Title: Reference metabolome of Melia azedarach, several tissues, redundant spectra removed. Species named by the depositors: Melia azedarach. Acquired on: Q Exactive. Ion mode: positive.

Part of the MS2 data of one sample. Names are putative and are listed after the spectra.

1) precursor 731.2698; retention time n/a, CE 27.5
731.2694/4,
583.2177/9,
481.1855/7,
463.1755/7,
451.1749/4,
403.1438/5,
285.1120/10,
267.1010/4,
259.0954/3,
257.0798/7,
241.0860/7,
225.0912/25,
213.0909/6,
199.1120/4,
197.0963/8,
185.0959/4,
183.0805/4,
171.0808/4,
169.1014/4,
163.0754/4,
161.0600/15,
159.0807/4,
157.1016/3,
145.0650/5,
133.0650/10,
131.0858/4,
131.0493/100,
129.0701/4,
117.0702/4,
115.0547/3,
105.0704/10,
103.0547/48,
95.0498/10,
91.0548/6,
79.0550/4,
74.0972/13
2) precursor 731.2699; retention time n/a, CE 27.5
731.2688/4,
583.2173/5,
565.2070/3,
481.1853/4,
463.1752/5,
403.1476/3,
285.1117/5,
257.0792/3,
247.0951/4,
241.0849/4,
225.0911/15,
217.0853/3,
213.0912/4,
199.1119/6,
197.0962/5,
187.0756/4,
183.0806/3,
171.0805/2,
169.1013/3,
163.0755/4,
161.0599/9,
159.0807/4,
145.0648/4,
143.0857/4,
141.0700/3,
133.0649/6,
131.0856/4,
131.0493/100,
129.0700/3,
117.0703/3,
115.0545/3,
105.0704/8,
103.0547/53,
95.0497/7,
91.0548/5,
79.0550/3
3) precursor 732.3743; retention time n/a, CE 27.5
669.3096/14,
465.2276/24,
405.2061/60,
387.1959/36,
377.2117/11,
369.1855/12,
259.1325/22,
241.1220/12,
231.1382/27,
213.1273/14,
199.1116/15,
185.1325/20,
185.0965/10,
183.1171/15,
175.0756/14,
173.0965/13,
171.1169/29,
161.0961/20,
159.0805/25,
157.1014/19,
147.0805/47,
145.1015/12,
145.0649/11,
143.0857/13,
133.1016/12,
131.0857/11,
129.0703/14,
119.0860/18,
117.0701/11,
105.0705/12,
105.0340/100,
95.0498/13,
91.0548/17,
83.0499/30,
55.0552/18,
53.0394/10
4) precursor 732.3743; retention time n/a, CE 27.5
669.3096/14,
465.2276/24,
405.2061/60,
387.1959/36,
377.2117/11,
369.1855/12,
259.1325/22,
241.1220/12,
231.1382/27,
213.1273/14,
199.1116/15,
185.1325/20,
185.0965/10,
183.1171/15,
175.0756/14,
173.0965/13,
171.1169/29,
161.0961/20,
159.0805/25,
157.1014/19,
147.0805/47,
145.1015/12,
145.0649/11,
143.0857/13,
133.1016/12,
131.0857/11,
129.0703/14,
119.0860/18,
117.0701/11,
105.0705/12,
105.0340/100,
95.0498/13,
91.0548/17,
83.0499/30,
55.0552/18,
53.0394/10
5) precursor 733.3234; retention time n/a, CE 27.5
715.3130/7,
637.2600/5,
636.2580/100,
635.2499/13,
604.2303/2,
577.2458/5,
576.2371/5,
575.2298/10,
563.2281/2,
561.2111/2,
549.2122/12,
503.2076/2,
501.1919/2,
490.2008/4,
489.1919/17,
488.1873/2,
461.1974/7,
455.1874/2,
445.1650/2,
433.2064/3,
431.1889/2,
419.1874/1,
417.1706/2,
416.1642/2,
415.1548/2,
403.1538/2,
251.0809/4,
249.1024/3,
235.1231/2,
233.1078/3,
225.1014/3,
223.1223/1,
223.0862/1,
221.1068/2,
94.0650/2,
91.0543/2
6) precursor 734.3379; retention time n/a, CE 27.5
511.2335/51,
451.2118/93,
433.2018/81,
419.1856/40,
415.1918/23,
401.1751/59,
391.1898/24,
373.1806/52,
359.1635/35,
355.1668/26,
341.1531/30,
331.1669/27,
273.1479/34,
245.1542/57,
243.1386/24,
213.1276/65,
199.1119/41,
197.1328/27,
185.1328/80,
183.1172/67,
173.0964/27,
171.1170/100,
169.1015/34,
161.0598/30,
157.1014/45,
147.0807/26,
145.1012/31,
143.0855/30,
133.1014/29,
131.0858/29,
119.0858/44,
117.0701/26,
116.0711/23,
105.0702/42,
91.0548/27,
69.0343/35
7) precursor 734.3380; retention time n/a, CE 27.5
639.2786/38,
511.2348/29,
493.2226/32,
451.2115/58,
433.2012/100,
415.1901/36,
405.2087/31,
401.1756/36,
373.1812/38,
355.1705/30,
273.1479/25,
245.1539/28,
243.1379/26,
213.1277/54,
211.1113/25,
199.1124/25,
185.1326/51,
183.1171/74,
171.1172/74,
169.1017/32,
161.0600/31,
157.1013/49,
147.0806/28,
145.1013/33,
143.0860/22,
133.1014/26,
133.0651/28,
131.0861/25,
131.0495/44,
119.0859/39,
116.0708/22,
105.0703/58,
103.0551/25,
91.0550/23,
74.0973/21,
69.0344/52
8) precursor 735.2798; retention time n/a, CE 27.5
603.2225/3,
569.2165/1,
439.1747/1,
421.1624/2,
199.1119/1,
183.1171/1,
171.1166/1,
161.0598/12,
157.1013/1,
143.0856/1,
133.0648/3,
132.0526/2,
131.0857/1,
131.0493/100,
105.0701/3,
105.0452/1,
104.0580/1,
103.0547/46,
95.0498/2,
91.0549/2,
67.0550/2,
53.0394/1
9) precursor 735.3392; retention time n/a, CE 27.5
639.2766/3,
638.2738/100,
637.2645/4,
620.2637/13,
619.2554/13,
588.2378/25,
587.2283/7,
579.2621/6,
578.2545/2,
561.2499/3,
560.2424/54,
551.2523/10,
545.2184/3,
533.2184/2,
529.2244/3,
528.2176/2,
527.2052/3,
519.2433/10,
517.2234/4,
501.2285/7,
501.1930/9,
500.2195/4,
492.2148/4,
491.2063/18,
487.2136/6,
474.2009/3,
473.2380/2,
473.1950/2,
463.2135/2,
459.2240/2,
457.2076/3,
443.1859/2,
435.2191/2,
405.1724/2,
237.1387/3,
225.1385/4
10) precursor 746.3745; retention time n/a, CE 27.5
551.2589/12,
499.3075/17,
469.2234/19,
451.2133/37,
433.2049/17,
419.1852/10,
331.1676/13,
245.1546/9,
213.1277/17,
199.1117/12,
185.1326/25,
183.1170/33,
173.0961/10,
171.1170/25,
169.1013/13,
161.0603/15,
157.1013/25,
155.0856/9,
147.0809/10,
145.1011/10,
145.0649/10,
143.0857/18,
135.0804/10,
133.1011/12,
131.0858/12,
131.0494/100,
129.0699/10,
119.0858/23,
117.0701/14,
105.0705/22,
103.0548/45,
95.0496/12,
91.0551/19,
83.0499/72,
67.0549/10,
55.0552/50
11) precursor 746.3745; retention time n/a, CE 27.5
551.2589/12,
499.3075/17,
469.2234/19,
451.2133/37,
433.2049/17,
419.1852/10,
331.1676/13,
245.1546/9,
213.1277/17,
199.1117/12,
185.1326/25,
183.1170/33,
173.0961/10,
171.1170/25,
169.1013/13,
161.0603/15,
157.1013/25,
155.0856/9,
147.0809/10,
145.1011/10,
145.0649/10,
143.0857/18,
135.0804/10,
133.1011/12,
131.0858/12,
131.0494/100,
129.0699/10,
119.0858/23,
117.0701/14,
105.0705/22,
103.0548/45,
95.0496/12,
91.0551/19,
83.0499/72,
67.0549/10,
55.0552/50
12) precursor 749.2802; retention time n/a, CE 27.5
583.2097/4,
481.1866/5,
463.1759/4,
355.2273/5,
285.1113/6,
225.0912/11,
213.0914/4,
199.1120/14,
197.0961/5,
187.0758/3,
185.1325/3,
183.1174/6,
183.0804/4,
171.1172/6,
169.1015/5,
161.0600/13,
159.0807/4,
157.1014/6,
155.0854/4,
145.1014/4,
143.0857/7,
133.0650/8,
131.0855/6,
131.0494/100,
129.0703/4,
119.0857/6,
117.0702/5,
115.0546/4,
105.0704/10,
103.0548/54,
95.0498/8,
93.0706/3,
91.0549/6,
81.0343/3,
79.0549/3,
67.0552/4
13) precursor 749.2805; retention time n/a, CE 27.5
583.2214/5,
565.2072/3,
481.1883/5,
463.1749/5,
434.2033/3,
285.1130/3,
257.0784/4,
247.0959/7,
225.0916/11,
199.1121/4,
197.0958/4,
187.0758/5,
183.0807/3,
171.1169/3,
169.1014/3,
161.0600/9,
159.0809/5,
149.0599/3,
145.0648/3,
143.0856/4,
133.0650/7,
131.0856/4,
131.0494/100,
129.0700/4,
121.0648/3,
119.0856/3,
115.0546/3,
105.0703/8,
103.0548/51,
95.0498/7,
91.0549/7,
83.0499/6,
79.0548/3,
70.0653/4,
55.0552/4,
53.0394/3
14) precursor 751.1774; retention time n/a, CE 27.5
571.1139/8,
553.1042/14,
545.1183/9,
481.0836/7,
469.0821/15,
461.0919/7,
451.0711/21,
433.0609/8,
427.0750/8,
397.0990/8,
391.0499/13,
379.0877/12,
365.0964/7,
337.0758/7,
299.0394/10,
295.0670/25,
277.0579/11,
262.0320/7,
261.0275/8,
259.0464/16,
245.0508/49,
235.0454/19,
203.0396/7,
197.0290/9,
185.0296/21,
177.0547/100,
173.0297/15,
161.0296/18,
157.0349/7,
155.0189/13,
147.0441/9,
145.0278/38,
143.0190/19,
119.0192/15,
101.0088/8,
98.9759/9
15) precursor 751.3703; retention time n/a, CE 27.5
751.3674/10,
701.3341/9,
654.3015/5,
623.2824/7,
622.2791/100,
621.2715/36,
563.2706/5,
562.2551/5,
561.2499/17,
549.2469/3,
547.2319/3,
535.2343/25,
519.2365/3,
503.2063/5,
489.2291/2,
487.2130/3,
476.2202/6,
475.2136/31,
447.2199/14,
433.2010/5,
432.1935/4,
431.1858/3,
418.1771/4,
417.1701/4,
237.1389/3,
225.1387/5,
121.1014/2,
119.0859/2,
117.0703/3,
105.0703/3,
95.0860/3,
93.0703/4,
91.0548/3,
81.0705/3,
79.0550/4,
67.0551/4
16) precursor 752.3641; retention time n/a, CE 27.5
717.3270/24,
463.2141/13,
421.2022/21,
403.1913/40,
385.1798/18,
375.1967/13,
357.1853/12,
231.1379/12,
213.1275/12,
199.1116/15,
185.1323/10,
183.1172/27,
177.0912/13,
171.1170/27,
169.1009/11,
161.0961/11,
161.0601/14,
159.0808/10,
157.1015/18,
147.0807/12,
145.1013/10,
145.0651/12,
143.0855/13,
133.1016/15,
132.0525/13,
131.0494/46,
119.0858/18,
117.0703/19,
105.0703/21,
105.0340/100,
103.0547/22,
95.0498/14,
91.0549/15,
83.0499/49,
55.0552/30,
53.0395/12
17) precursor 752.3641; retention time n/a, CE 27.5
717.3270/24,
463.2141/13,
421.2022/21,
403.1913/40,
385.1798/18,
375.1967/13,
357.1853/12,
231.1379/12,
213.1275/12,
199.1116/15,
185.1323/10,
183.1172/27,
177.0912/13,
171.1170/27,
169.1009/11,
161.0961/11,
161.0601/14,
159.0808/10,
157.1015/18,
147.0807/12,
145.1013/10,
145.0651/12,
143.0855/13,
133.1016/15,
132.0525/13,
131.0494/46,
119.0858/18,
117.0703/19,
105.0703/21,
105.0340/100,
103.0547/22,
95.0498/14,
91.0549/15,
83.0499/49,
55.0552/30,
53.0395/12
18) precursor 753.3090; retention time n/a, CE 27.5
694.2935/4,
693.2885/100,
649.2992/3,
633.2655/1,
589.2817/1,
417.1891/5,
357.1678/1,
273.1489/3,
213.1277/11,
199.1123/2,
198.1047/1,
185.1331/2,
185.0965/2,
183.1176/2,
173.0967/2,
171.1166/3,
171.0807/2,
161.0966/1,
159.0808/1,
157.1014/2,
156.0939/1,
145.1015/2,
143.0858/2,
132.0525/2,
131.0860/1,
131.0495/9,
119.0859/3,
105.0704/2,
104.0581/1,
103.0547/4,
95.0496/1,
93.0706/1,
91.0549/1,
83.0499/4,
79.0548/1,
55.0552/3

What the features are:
1 (731.2698): Composition C40H43O13+; not identified further. Likely class: Prenol lipids. Estimated probability 0.98.
Assigned peaks: 731.2694: precursor; 583.2177: C31H35O11+ (C9H8O2 lost); 481.1855: C27H29O8+; 463.1755: C27H27O7+; 285.1120: C17H17O4+; 241.0860: C15H13O3+; 225.0912: C15H13O2+; 213.0909: C14H13O2+; 199.1120: C14H15O+; 197.0963: C14H13O+; 183.0805: C13H11O+; 163.0754: C10H11O2+; 161.0600: C10H9O2+; 145.0650: C10H9O+; 133.0650: C9H9O+; 131.0858: C10H11+; 131.0493: C9H7O+; 105.0704: C8H9+; 103.0547: C8H7+; 95.0498: C6H7O+; 91.0548: C7H7+; 79.0550: C6H7+
2 (731.2699): Composition C40H43O13+; not identified further. Likely class: Prenol lipids. Estimated probability 0.98.
Assigned peaks: 731.2688: precursor; 583.2173: C31H35O11+ (C9H8O2 lost); 463.1752: C27H27O7+; 225.0911: C15H13O2+; 199.1119: C14H15O+; 197.0962: C14H13O+; 161.0599: C10H9O2+; 159.0807: C11H11O+; 145.0648: C10H9O+; 133.0649: C9H9O+; 131.0856: C10H11+; 131.0493: C9H7O+; 105.0704: C8H9+; 103.0547: C8H7+; 95.0497: C6H7O+; 91.0548: C7H7+
3 (732.3743): Ion C42H54NO10+, likely [M+NH4]+ of C42H50O10; structure open. Likely class: Prenol lipids.
Assigned peaks: 669.3096: C40H45O9+ (C2H9NO lost); 465.2276: C28H33O6+; 405.2061: C26H29O4+; 387.1959: C26H27O3+; 377.2117: C25H29O3+; 369.1855: C26H25O2+; 231.1382: C15H19O2+; 213.1273: C15H17O+; 199.1116: C14H15O+; 185.1325: C14H17+; 185.0965: C13H13O+; 183.1171: C14H15+; 175.0756: C11H11O2+; 173.0965: C12H13O+; 171.1169: C13H15+; 161.0961: C11H13O+; 159.0805: C11H11O+; 157.1014: C12H13+; 147.0805: C10H11O+; 145.1015: C11H13+; 145.0649: C10H9O+; 143.0857: C11H11+; 133.1016: C10H13+; 131.0857: C10H11+; 129.0703: C10H9+; 119.0860: C9H11+; 117.0701: C9H9+; 105.0705: C8H9+; 105.0340: C7H5O+; 95.0498: C6H7O+; 91.0548: C7H7+; 83.0499: C5H7O+; 55.0552: C4H7+; 53.0394: C4H5+
4 (732.3743): Ion C42H54NO10+, likely [M+NH4]+ of C42H50O10; structure open. Likely class: Prenol lipids. Estimated probability 1.00.
Assigned peaks: 669.3096: C40H45O9+ (C2H9NO lost); 465.2276: C28H33O6+; 405.2061: C26H29O4+; 387.1959: C26H27O3+; 377.2117: C25H29O3+; 369.1855: C26H25O2+; 231.1382: C15H19O2+; 213.1273: C15H17O+; 199.1116: C14H15O+; 185.1325: C14H17+; 185.0965: C13H13O+; 183.1171: C14H15+; 175.0756: C11H11O2+; 173.0965: C12H13O+; 171.1169: C13H15+; 161.0961: C11H13O+; 159.0805: C11H11O+; 157.1014: C12H13+; 147.0805: C10H11O+; 145.1015: C11H13+; 145.0649: C10H9O+; 143.0857: C11H11+; 133.1016: C10H13+; 131.0857: C10H11+; 129.0703: C10H9+; 119.0860: C9H11+; 117.0701: C9H9+; 105.0705: C8H9+; 105.0340: C7H5O+; 95.0498: C6H7O+; 91.0548: C7H7+; 83.0499: C5H7O+; 55.0552: C4H7+; 53.0394: C4H5+
5 (733.3234): No confident match or formula.
6 (734.3379): Composition C37H52NO14+; not identified further. Estimated probability 0.96.
Assigned peaks: 511.2335: C29H35O8+; 451.2118: C27H31O6+; 433.2018: C27H29O5+; 419.1856: C26H27O5+; 401.1751: C26H25O4+; 373.1806: C25H25O3+; 245.1542: C16H21O2+; 243.1386: C16H19O2+; 213.1276: C15H17O+; 199.1119: C14H15O+; 197.1328: C15H17+; 185.1328: C14H17+; 183.1172: C14H15+; 173.0964: C12H13O+; 171.1170: C13H15+; 169.1015: C13H13+; 161.0598: C10H9O2+; 157.1014: C12H13+; 147.0807: C10H11O+; 145.1012: C11H13+; 143.0855: C11H11+; 133.1014: C10H13+; 131.0858: C10H11+; 119.0858: C9H11+; 117.0701: C9H9+; 105.0702: C8H9+; 91.0548: C7H7+; 69.0343: C4H5O+
7 (734.3380): Composition C37H52NO14+; not identified further.
Assigned peaks: 511.2348: C29H35O8+; 493.2226: C29H33O7+; 451.2115: C27H31O6+; 433.2012: C27H29O5+; 401.1756: C26H25O4+; 373.1812: C25H25O3+; 355.1705: C25H23O2+; 245.1539: C16H21O2+; 243.1379: C16H19O2+; 213.1277: C15H17O+; 199.1124: C14H15O+; 185.1326: C14H17+; 183.1171: C14H15+; 171.1172: C13H15+; 169.1017: C13H13+; 161.0600: C10H9O2+; 157.1013: C12H13+; 147.0806: C10H11O+; 145.1013: C11H13+; 143.0860: C11H11+; 133.1014: C10H13+; 133.0651: C9H9O+; 131.0861: C10H11+; 131.0495: C9H7O+; 119.0859: C9H11+; 105.0703: C8H9+; 103.0551: C8H7+; 91.0550: C7H7+; 69.0344: C4H5O+
8 (735.2798): Unknown.
9 (735.3392): No confident match or formula.
10 (746.3745): Ion C39H56NO13+, likely [M+NH4]+ of C39H52O13; structure open.
Assigned peaks: 551.2589: C24H41NO13+•; 499.3075: C30H43O6+; 469.2234: C27H33O7+; 451.2133: C27H31O6+; 419.1852: C26H27O5+; 245.1546: C16H21O2+; 213.1277: C15H17O+; 199.1117: C14H15O+; 185.1326: C14H17+; 183.1170: C14H15+; 173.0961: C12H13O+; 171.1170: C13H15+; 169.1013: C13H13+; 161.0603: C10H9O2+; 157.1013: C12H13+; 155.0856: C12H11+; 147.0809: C10H11O+; 145.1011: C11H13+; 145.0649: C10H9O+; 143.0857: C11H11+; 135.0804: C9H11O+; 133.1011: C10H13+; 131.0858: C10H11+; 131.0494: C9H7O+; 129.0699: C10H9+; 119.0858: C9H11+; 117.0701: C9H9+; 105.0705: C8H9+; 103.0548: C8H7+; 95.0496: C6H7O+; 91.0551: C7H7+; 83.0499: C5H7O+; 67.0549: C5H7+; 55.0552: C4H7+
11 (746.3745): Ion C39H56NO13+, likely [M+NH4]+ of C39H52O13; structure open. Estimated probability 0.99.
Assigned peaks: 551.2589: C24H41NO13+•; 499.3075: C30H43O6+; 469.2234: C27H33O7+; 451.2133: C27H31O6+; 419.1852: C26H27O5+; 245.1546: C16H21O2+; 213.1277: C15H17O+; 199.1117: C14H15O+; 185.1326: C14H17+; 183.1170: C14H15+; 173.0961: C12H13O+; 171.1170: C13H15+; 169.1013: C13H13+; 161.0603: C10H9O2+; 157.1013: C12H13+; 155.0856: C12H11+; 147.0809: C10H11O+; 145.1011: C11H13+; 145.0649: C10H9O+; 143.0857: C11H11+; 135.0804: C9H11O+; 133.1011: C10H13+; 131.0858: C10H11+; 131.0494: C9H7O+; 129.0699: C10H9+; 119.0858: C9H11+; 117.0701: C9H9+; 105.0705: C8H9+; 103.0548: C8H7+; 95.0496: C6H7O+; 91.0551: C7H7+; 83.0499: C5H7O+; 67.0549: C5H7+; 55.0552: C4H7+
12 (749.2802): Composition C40H45O14+; not identified further.
Assigned peaks: 481.1866: C27H29O8+; 355.2273: C23H31O3+; 225.0912: C15H13O2+; 199.1120: C14H15O+; 197.0961: C14H13O+; 183.1174: C14H15+; 171.1172: C13H15+; 169.1015: C13H13+; 161.0600: C10H9O2+; 157.1014: C12H13+; 155.0854: C12H11+; 143.0857: C11H11+; 133.0650: C9H9O+; 131.0855: C10H11+; 131.0494: C9H7O+; 119.0857: C9H11+; 117.0702: C9H9+; 105.0704: C8H9+; 103.0548: C8H7+; 95.0498: C6H7O+; 91.0549: C7H7+
13 (749.2805): Composition C40H45O14+; not identified further. Estimated probability 0.98.
Assigned peaks: 481.1883: C27H29O8+; 463.1749: C27H27O7+; 225.0916: C15H13O2+; 197.0958: C14H13O+; 187.0758: C12H11O2+; 161.0600: C10H9O2+; 159.0809: C11H11O+; 133.0650: C9H9O+; 131.0856: C10H11+; 131.0494: C9H7O+; 105.0703: C8H9+; 103.0548: C8H7+; 95.0498: C6H7O+; 91.0549: C7H7+; 83.0499: C5H7O+
14 (751.1774): Unassigned.
15 (751.3703): No confident match or formula.
16 (752.3641): Ion C41H54NO12+, likely [M+NH4]+ of C41H50O12; structure open. Estimated probability 0.99.
Assigned peaks: 717.3270: C41H49O11+ (H2O + NH3 lost); 463.2141: C28H31O6+; 421.2022: C26H29O5+; 403.1913: C26H27O4+; 385.1798: C26H25O3+; 375.1967: C25H27O3+; 357.1853: C25H25O2+; 231.1379: C15H19O2+; 213.1275: C15H17O+; 199.1116: C14H15O+; 185.1323: C14H17+; 183.1172: C14H15+; 177.0912: C11H13O2+; 171.1170: C13H15+; 169.1009: C13H13+; 161.0961: C11H13O+; 161.0601: C10H9O2+; 159.0808: C11H11O+; 157.1015: C12H13+; 147.0807: C10H11O+; 145.1013: C11H13+; 145.0651: C10H9O+; 143.0855: C11H11+; 133.1016: C10H13+; 131.0494: C9H7O+; 119.0858: C9H11+; 117.0703: C9H9+; 105.0703: C8H9+; 105.0340: C7H5O+; 103.0547: C8H7+; 95.0498: C6H7O+; 91.0549: C7H7+; 83.0499: C5H7O+; 55.0552: C4H7+; 53.0395: C4H5+
17 (752.3641): Ion C41H54NO12+, likely [M+NH4]+ of C41H50O12; structure open. Estimated probability 0.99.
Assigned peaks: 717.3270: C41H49O11+ (H2O + NH3 lost); 463.2141: C28H31O6+; 421.2022: C26H29O5+; 403.1913: C26H27O4+; 385.1798: C26H25O3+; 375.1967: C25H27O3+; 357.1853: C25H25O2+; 231.1379: C15H19O2+; 213.1275: C15H17O+; 199.1116: C14H15O+; 185.1323: C14H17+; 183.1172: C14H15+; 177.0912: C11H13O2+; 171.1170: C13H15+; 169.1009: C13H13+; 161.0961: C11H13O+; 161.0601: C10H9O2+; 159.0808: C11H11O+; 157.1015: C12H13+; 147.0807: C10H11O+; 145.1013: C11H13+; 145.0651: C10H9O+; 143.0855: C11H11+; 133.1016: C10H13+; 131.0494: C9H7O+; 119.0858: C9H11+; 117.0703: C9H9+; 105.0703: C8H9+; 105.0340: C7H5O+; 103.0547: C8H7+; 95.0498: C6H7O+; 91.0549: C7H7+; 83.0499: C5H7O+; 55.0552: C4H7+; 53.0395: C4H5+
18 (753.3090): Not annotated.
